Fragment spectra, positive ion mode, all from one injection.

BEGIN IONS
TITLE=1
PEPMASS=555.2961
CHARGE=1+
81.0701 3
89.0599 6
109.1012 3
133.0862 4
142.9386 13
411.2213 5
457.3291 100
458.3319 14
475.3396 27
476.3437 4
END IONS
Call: Likely formula C27H48O8S ([M+Na]+, ion C27H48NaO8S+). RT = 259 s.
Fragment ions: 411.2213: C22H35O5S+; 457.3291: C27H46NaO4+ (loss of H2O4S); 475.3396: C27H48NaO5+ (loss of SO3)

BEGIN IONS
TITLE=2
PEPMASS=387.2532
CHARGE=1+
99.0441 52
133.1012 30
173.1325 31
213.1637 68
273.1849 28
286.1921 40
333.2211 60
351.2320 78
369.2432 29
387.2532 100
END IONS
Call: Composition C24H35O4+; not identified further. Likely class: Steroids and steroid derivatives. RT = 246 s.
Fragment ions: 99.0441: C5H7O2+; 173.1325: C13H17+; 213.1637: C16H21+; 273.1849: C18H25O2+; 286.1921: C19H26O2+•; 333.2211: C24H29O+ (loss of 3 H2O); 351.2320: C24H31O2+ (loss of 2 H2O); 369.2432: C24H33O3+ (loss of H2O); 387.2532: C24H35O4+ precursor

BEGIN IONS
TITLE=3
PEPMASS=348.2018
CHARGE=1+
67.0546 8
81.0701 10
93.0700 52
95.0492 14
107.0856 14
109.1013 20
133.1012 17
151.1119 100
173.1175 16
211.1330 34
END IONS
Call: Likely formula C16H26O7 ([M+NH4]+, ion C16H30NO7+). RT = 261 s.
Fragment ions: 67.0546: C5H7+; 81.0701: C6H9+; 93.0700: C7H9+; 95.0492: C6H7O+; 107.0856: C8H11+; 109.1013: C8H13+; 151.1119: C10H15O+; 173.1175: C9H17O3+; 211.1330: C12H19O3+

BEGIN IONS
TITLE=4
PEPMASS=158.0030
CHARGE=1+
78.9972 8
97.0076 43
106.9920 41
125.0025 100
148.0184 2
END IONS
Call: Unknown. RT = 247 s

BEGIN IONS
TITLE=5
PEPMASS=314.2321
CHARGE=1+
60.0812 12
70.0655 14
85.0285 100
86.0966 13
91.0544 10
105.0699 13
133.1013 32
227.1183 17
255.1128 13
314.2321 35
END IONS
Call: Level 3: CAR 10:1 | C17H31NO4 | [M+H]+. RT = 224 s.
Fragment ions: 60.0812: C3H10N+; 70.0655: C4H8N+; 85.0285: C4H5O2+; 86.0966: C5H12N+; 91.0544: C7H7+; 105.0699: C8H9+; 314.2321: C17H32NO4+ precursor

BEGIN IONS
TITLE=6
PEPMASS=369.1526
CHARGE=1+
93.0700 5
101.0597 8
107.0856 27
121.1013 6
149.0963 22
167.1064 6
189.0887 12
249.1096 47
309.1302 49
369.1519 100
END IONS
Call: Likely formula C16H26O8 ([M+Na]+, ion C16H26NaO8+). RT = 248 s.
Fragment ions: 93.0700: C7H9+; 101.0597: C5H9O2+; 107.0856: C8H11+; 121.1013: C9H13+; 149.0963: C10H13O+; 167.1064: C10H15O2+; 189.0887: C10H14NaO2+; 249.1096: C12H18NaO4+; 309.1302: C14H22NaO6+ (loss of C2H4O2); 369.1519: C16H26NaO8+ precursor

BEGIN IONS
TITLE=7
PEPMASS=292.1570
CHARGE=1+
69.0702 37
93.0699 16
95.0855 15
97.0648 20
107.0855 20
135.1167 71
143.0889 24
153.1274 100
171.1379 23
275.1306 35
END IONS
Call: Composition C13H26NO4S+; not identified further. RT = 235 s.
Fragment ions: 69.0702: C5H9+; 93.0699: C7H9+; 95.0855: C7H11+; 97.0648: C6H9O+; 107.0855: C8H11+; 135.1167: C10H15+; 143.0889: C8H15S+; 153.1274: C10H17O+; 171.1379: C10H19O2+; 275.1306: C13H23O4S+ (loss of NH3)

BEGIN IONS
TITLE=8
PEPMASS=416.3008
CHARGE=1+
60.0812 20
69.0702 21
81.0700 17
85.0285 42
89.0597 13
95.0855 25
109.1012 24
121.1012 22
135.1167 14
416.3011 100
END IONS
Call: Lipid: CAR 15:1;O2 (C22H41NO6, [M+H]+). The places of the oxygens and of any double bond are not determined. RT = 233 s.
Fragment ions: 60.0812: C3H10N+; 69.0702: C5H9+; 81.0700: C6H9+; 85.0285: C4H5O2+; 95.0855: C7H11+; 109.1012: C8H13+; 121.1012: C9H13+; 135.1167: C10H15+; 416.3011: C22H42NO6+ precursor

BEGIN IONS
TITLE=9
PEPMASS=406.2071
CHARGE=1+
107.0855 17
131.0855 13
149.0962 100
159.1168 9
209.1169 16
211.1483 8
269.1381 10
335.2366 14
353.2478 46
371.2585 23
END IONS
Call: Likely formula C18H28O9 ([M+NH4]+, ion C18H32NO9+). RT = 250 s.
Fragment ions: 107.0855: C8H11+; 131.0855: C10H11+; 149.0962: C10H13O+; 159.1168: C12H15+; 209.1169: C12H17O3+; 211.1483: C16H19+; 269.1381: C14H21O5+

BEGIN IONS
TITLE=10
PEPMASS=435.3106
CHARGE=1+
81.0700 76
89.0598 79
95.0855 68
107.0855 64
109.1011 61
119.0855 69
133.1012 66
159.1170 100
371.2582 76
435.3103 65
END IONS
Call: Composition C26H43O5+; not identified further. RT = 257 s.
Candidates for C26H42O5 [M+H]+, with the chance of each: 0.07 CC(CC=CCC(=O)O)C1CCC2C3C(O)CC4CC(O)CCC4(C)C3CC(O)C12C; 0.04 CC(C(=O)OCC=CCO)C1CCC2C3C(O)CC4CC(O)CCC4(C)C3CCC12C; 0.89 none of these
Fragment ions: 81.0700: C6H9+; 95.0855: C7H11+; 107.0855: C8H11+; 109.1011: C8H13+; 119.0855: C9H11+; 159.1170: C12H15+; 371.2582: C24H35O3+ (loss of C2H8O2); 435.3103: C26H43O5+ precursor

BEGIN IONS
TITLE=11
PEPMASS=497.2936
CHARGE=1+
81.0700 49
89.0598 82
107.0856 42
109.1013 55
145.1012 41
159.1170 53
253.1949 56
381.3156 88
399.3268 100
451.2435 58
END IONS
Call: Composition C27H45O6S+; not identified further. RT = 259 s.
Fragment ions: 81.0700: C6H9+; 107.0856: C8H11+; 109.1013: C8H13+; 145.1012: C11H13+; 159.1170: C12H15+; 253.1949: C19H25+; 399.3268: C27H43O2+ (loss of H2O4S)

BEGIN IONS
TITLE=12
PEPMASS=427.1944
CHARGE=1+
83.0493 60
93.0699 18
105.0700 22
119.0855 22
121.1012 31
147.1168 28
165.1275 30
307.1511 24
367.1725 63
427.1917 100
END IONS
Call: Likely formula C19H32O9 ([M+Na]+, ion C19H32NaO9+). RT = 257 s.
Fragment ions: 83.0493: C5H7O+; 93.0699: C7H9+; 105.0700: C8H9+; 119.0855: C9H11+; 121.1012: C9H13+; 147.1168: C11H15+; 165.1275: C11H17O+; 307.1511: C15H24NaO5+; 367.1725: C17H28NaO7+ (loss of C2H4O2); 427.1917: C19H32NaO9+ precursor

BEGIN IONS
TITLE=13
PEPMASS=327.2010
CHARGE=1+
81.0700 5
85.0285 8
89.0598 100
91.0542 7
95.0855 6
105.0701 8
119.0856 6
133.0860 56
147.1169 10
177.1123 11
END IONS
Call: heptaethylene glycol, OCCOCCOCCOCCOCCOCCOCCO or a close isomer (C14H30O8, [M+H]+). RT = 258 s.
Candidates for C14H30O8 [M+H]+, with the chance of each: 0.46 heptaethylene glycol, OCCOCCOCCOCCOCCOCCOCCO; 0.54 none of these
Fragment ions: 81.0700: C6H9+; 85.0285: C4H5O2+; 89.0598: C4H9O2+; 91.0542: C7H7+; 95.0855: C7H11+; 105.0701: C8H9+; 119.0856: C9H11+; 147.1169: C11H15+; 177.1123: C8H17O4+

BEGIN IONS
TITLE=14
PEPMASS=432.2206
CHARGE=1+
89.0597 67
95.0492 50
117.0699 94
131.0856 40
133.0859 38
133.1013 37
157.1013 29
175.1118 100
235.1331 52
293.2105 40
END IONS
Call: Likely formula C20H30O9 ([M+NH4]+, ion C20H34NO9+). RT = 261 s.
Fragment ions: 89.0597: C4H9O2+; 95.0492: C6H7O+; 117.0699: C9H9+; 131.0856: C10H11+; 157.1013: C12H13+; 175.1118: C12H15O+; 235.1331: C14H19O3+; 293.2105: C18H29O3+

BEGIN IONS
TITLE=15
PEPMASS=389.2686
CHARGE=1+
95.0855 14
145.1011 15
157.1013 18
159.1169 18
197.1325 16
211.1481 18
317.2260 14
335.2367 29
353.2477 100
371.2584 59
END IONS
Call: Putatively 3alpha,6beta,7beta,12alpha-Tetrahydroxy-5beta-cholan-24-oic Acid (C24H40O6, [M+H-2H2O]+): CC(CCC(=O)O)C1CCC2C3C(O)C(O)C4CC(O)CCC4(C)C3CC(O)C12C Alternative with the same formula: 1beta-Hydroxycholic acid (CC(CCC(=O)O)C1CCC2C3C(O)CC4CC(O)CC(O)C4(C)C3CC(O)C12C). RT = 236 s.
Fragment ions: 95.0855: C7H11+; 145.1011: C11H13+; 157.1013: C12H13+; 159.1169: C12H15+; 197.1325: C15H17+; 211.1481: C16H19+; 317.2260: C24H29+ (loss of H8O4); 335.2367: C24H31O+ (loss of 3 H2O); 353.2477: C24H33O2+ (loss of 2 H2O); 371.2584: C24H35O3+ (loss of H2O)

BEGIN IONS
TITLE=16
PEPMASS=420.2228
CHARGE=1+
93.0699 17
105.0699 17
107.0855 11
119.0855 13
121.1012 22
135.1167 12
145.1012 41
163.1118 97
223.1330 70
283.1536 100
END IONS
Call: Likely formula C19H30O9 ([M+NH4]+, ion C19H34NO9+). RT = 254 s.
Candidates for C19H30O9 [M+NH4]+, with the chance of each: 0.07 CC(=O)OCC(OC(C)=O)C(OC(C)=O)C1OC(C)(C)CC(OC(C)=O)C1C; 0.03 CCC(OC(C)=O)C(C)C1OC(OC(C)=O)(C(=O)OC)CC(OC(C)=O)C1C; 0.90 none of these
Fragment ions: 93.0699: C7H9+; 105.0699: C8H9+; 107.0855: C8H11+; 119.0855: C9H11+; 121.1012: C9H13+; 135.1167: C10H15+; 145.1012: C11H13+; 163.1118: C11H15O+; 223.1330: C13H19O3+; 283.1536: C15H23O5+

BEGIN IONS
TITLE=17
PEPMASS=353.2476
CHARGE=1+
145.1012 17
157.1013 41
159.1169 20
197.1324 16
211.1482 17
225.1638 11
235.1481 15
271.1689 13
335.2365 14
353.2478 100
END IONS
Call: Composition C24H33O2+; not identified further. May be an in-source fragment. RT = 235 s.
Fragment ions: 145.1012: C11H13+; 157.1013: C12H13+; 159.1169: C12H15+; 197.1324: C15H17+; 211.1482: C16H19+; 225.1638: C17H21+; 235.1481: C18H19+; 271.1689: C18H23O2+ (loss of C6H10); 335.2365: C24H31O+ (loss of H2O); 353.2478: C24H33O2+ precursor

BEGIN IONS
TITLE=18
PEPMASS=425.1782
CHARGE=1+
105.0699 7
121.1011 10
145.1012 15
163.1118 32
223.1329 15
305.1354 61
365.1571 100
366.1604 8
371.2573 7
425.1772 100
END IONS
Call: Likely formula C19H30O9 ([M+Na]+, ion C19H30NaO9+). RT = 254 s.
Candidates for C19H30O9 [M+Na]+, with the chance of each: 0.07 CCC(OC(C)=O)C(C)C1OC(OC(C)=O)(C(=O)OC)CC(OC(C)=O)C1C; 0.05 CC(=O)OCC(OC(C)=O)C(OC(C)=O)C1OC(C)(C)CC(OC(C)=O)C1C; 0.04 CCC(OC(C)=O)C(OC(C)=O)C1OC(C)(C(=O)OC)CC(OC(C)=O)C1C; 0.04 CCC(OC(C)=O)C(OC(C)=O)C1OC(OC(C)=O)(C(=O)OC)CC(C)C1C; 0.80 none of these
Fragment ions: 105.0699: C8H9+; 121.1011: C9H13+; 145.1012: C11H13+; 163.1118: C11H15O+; 223.1329: C13H19O3+; 305.1354: C15H22NaO5+; 365.1571: C17H26NaO7+ (loss of C2H4O2); 425.1772: C19H30NaO9+ precursor

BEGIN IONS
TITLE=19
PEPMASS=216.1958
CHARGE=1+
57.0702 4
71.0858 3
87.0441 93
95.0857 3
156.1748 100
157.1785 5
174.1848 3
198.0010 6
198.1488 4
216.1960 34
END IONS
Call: Likely formula C12H25NO2 ([M+H]+, ion C12H26NO2+). RT = 238 s.
Candidates for C12H25NO2 [M+H]+, with the chance of each: 0.19 2-(dibutylamino)ethyl acetate, CCCCN(CCCC)CCOC(C)=O (in silico); 0.81 none of these
Fragment ions: 87.0441: C4H7O2+; 156.1748: C10H22N+ (loss of C2H4O2); 216.1960: C12H26NO2+ precursor

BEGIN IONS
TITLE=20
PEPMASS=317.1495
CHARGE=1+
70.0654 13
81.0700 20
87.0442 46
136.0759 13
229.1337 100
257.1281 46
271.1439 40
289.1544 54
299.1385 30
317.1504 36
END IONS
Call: Likely formula C17H20N2O4 ([M+H]+, ion C17H21N2O4+). RT = 224 s.
Fragment ions: 70.0654: C4H8N+; 81.0700: C6H9+; 87.0442: C4H7O2+; 136.0759: C8H10NO+; 229.1337: C14H17N2O+ (loss of C3H4O3); 257.1281: C15H17N2O2+ (loss of C2H4O2); 271.1439: C16H19N2O2+ (loss of CH2O2); 289.1544: C16H21N2O3+ (loss of CO); 299.1385: C17H19N2O3+ (loss of H2O); 317.1504: C17H21N2O4+ precursor

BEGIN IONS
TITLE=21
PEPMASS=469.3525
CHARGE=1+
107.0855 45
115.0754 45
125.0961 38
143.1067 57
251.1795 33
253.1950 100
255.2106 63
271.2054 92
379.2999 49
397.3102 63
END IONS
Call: Likely formula C27H48O6 ([M+H]+, ion C27H49O6+). RT = 255 s.
Fragment ions: 107.0855: C8H11+; 115.0754: C6H11O2+; 125.0961: C8H13O+; 143.1067: C8H15O2+; 251.1795: C19H23+; 253.1950: C19H25+; 255.2106: C19H27+; 379.2999: C27H39O+ (loss of H10O5); 397.3102: C27H41O2+ (loss of H8O4)

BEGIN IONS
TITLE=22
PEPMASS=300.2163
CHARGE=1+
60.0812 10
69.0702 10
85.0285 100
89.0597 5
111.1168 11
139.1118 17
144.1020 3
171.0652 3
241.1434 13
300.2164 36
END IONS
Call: Lipid: CAR 9:1 (C16H29NO4, [M+H]+). Double-bond position and branching are not determined. RT = 232 s.
Fragment ions: 60.0812: C3H10N+; 69.0702: C5H9+; 85.0285: C4H5O2+; 111.1168: C8H15+; 139.1118: C9H15O+; 241.1434: C13H21O4+ (loss of C3H9N); 300.2164: C16H30NO4+ precursor

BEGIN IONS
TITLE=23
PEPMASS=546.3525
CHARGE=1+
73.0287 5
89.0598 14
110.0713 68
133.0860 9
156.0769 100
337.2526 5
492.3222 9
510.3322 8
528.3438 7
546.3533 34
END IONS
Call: Likely formula C30H47N3O6 ([M+H]+, ion C30H48N3O6+). Likely class: Steroids and steroid derivatives. RT = 252 s.
Candidates for C30H47N3O6 [M+H]+, with the chance of each: 0.14 His-CA, CC(CCC(=O)NC(Cc1cnc[nH]1)C(=O)O)C1CCC2C3C(O)CC4CC(O)CCC4(C)C3CC(O)C12C; 0.08 His-bMCA, CC(CCC(=O)NC(Cc1cnc[nH]1)C(=O)O)C1CCC2C3C(O)C(O)C4CC(O)CCC4(C)C3CCC12C (in silico); 0.78 none of these
Fragment ions: 73.0287: C3H5O2+; 110.0713: C5H8N3+; 156.0769: C6H10N3O2+; 337.2526: C24H33O+; 492.3222: C30H42N3O3+ (loss of 3 H2O); 510.3322: C30H44N3O4+ (loss of 2 H2O); 528.3438: C30H46N3O5+ (loss of H2O); 546.3533: C30H48N3O6+ precursor

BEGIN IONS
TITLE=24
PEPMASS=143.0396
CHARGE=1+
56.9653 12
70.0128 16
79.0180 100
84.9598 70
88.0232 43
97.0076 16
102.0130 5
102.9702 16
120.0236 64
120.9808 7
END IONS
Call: Not annotated. RT = 226 s

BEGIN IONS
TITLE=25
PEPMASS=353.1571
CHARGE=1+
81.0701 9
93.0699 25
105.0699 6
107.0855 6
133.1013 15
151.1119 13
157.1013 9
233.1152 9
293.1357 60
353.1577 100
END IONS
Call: Likely formula C16H26O7 ([M+Na]+, ion C16H26NaO7+). RT = 245 s.
Fragment ions: 81.0701: C6H9+; 93.0699: C7H9+; 105.0699: C8H9+; 107.0855: C8H11+; 151.1119: C10H15O+; 157.1013: C12H13+; 233.1152: C12H18NaO3+; 293.1357: C14H22NaO5+ (loss of C2H4O2); 353.1577: C16H26NaO7+ precursor

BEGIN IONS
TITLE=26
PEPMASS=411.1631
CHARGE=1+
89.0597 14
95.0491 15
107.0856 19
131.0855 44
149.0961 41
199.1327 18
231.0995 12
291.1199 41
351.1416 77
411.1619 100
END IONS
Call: Likely formula C18H28O9 ([M+Na]+, ion C18H28NaO9+). RT = 241 s.
Candidates for C18H28O9 [M+Na]+, with the chance of each: 0.09 CC(=O)OCC(OC(C)=O)C1(C)CCC(C(C)(COC(C)=O)OC(C)=O)O1; 0.03 CC(=O)OCC(C)C(OC(C)=O)C1OC(OC(C)=O)CC(OC(C)=O)C1C; 0.88 none of these
Fragment ions: 89.0597: C4H9O2+; 95.0491: C6H7O+; 107.0856: C8H11+; 131.0855: C10H11+; 149.0961: C10H13O+; 199.1327: C11H19O3+; 231.0995: C12H16NaO3+; 291.1199: C14H20NaO5+; 351.1416: C16H24NaO7+ (loss of C2H4O2); 411.1619: C18H28NaO9+ precursor

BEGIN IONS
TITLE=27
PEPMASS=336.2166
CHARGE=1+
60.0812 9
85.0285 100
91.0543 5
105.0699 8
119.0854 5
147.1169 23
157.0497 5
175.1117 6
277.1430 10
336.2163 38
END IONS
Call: Composition C19H30NO4+; not identified further. Likely class: Fatty Acyls. RT = 256 s.
Fragment ions: 60.0812: C3H10N+; 85.0285: C4H5O2+; 91.0543: C7H7+; 105.0699: C8H9+; 119.0854: C9H11+; 147.1169: C11H15+; 157.0497: C7H9O4+; 175.1117: C12H15O+; 277.1430: C16H21O4+ (loss of C3H9N); 336.2163: C19H30NO4+ precursor

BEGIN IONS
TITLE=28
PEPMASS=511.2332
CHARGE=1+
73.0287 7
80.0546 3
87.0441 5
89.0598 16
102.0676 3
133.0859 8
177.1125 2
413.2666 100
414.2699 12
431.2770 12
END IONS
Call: Likely formula C24H40O8S ([M+Na]+, ion C24H40NaO8S+). RT = 252 s.
Fragment ions: 73.0287: C3H5O2+; 87.0441: C4H7O2+; 89.0598: C4H9O2+; 413.2666: C24H38NaO4+ (loss of H2O4S); 431.2770: C24H40NaO5+ (loss of SO3)

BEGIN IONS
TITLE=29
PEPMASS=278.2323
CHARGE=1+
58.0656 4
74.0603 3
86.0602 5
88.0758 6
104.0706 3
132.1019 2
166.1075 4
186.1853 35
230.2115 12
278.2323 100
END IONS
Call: Composition C14H32NO4+; not identified further. RT = 226 s.
Fragment ions: 58.0656: C3H8N+; 74.0603: C3H8NO+; 86.0602: C4H8NO+; 88.0758: C4H10NO+; 104.0706: C4H10NO2+; 132.1019: C6H14NO2+; 166.1075: C6H16NO4+; 186.1853: C11H24NO+ (loss of C3H8O3); 230.2115: C13H28NO2+ (loss of CH4O2); 278.2323: C14H32NO4+ precursor

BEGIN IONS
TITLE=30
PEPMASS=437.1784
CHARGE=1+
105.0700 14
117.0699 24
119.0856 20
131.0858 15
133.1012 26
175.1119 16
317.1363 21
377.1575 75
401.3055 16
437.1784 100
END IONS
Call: Likely formula C20H30O9 ([M+Na]+, ion C20H30NaO9+). RT = 261 s.
Fragment ions: 105.0700: C8H9+; 117.0699: C9H9+; 119.0856: C9H11+; 131.0858: C10H11+; 175.1119: C12H15O+; 317.1363: C16H22NaO5+; 377.1575: C18H26NaO7+ (loss of C2H4O2); 437.1784: C20H30NaO9+ precursor

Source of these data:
Sample origin: Homo sapiens
Acquired on: Q Exactive
Study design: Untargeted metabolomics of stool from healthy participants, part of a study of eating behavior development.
Material: stool
Method: C18 RP-UHPLC, Q Exactive, positive mode
Clinical group: healthy
Extract: ethanol-water (9:1)
Dataset: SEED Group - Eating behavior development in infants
